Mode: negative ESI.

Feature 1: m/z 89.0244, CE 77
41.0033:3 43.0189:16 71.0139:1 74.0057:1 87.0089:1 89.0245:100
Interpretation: Ion formula C3H5O3-; adduct and structure open. Retention time: 36 s.
Annotated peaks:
41.0033: C2HO- loss of CH4O2
43.0189: C2H3O- loss of CH2O2
71.0139: C3H3O2- loss of H2O
89.0245: C3H5O3- (precursor)

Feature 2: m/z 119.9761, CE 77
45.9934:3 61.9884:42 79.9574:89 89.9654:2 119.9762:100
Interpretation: Ion formula C2H2NO3S-; adduct and structure open. Retention time: 47 s.

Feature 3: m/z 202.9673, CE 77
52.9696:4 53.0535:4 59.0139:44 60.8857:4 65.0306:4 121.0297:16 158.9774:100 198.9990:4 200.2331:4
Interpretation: Ion formula C8H5Cl2O2-; adduct and structure open. Retention time: 47 s.
Annotated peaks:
59.0139: C2H3O2-
121.0297: C7H5O2- loss of CCl2
158.9774: C7H5Cl2- loss of CO2

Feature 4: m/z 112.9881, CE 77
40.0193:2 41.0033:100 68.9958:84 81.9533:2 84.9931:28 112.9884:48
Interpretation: C4HO4-; most likely C4H2O4 as [M-H]-. No structure assigned. Retention time: 46 s.
Annotated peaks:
41.0033: C2HO- loss of C2O3
84.9931: C3HO3- loss of CO
112.9884: C4HO4- (precursor)
Possible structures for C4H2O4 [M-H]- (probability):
12% 1,4-dioxine-2,3-dione, O=c1occoc1=O
9% O=C1C=C(O)OC1=O (in silico)
9% 4-hydroxyfuran-2,3-dione, O=C1OC=C(O)C1=O
70% other

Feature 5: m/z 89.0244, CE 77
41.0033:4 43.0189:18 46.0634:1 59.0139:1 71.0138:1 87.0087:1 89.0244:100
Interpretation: Ion formula C3H5O3-; adduct and structure open. Retention time: 42 s.
Annotated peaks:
41.0033: C2HO- loss of CH4O2
43.0189: C2H3O- loss of CH2O2
59.0139: C2H3O2- loss of CH2O
71.0138: C3H3O2- loss of H2O
89.0244: C3H5O3- (precursor)

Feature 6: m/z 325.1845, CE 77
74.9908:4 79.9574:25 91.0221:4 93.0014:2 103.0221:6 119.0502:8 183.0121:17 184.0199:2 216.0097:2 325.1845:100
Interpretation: Ion formula C18H29O3S-; adduct and structure open. Retention time: 38 s.
Annotated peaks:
74.9908: C2H3OS-
91.0221: C3H7OS-
93.0014: C2H5O2S-
103.0221: C4H7OS-
119.0502: C8H7O-
183.0121: C8H7O3S-
325.1845: C18H29O3S- (precursor)

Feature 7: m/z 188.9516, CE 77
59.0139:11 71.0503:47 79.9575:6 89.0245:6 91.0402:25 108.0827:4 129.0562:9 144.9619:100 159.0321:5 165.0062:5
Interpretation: C7H3Cl2O2-; most likely C7H4Cl2O2 as [M-H]-. No structure assigned. Retention time: 50 s.
Annotated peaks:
144.9619: C6H3Cl2- loss of CO2
Possible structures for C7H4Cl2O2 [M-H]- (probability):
44% 2,4-Dichlorobenzoic acid, O=C(O)c1ccc(Cl)cc1Cl
11% 2,6-dichlorobenzoic acid, O=C(O)c1c(Cl)cccc1Cl
6% 3,4-dichlorobenzoic acid, O=C(O)c1ccc(Cl)c(Cl)c1
6% 2,5-dichlorobenzoic acid, O=C(O)c1cc(Cl)ccc1Cl
4% 2,3-dichlorobenzoic acid, O=C(O)c1cccc(Cl)c1Cl
29% other

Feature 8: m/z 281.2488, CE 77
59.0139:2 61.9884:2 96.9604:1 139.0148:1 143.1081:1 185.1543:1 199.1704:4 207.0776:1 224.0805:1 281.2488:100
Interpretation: Ion formula C18H33O2-; adduct and structure open. Retention time: 50 s.
Annotated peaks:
59.0139: C2H3O2-
143.1081: C8H15O2-
185.1543: C11H21O2- loss of C7H12
199.1704: C12H23O2- loss of C6H10
281.2488: C18H33O2- (precursor)

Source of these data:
Species: Mus musculus
Mass spectrometer: Thermo orbitrap exploris 240
Genotype: MBC knockout
Treatment: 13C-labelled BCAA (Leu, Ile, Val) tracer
Time: 24 h
Material: differentiated brown adipocytes
Run details: Cell
Title: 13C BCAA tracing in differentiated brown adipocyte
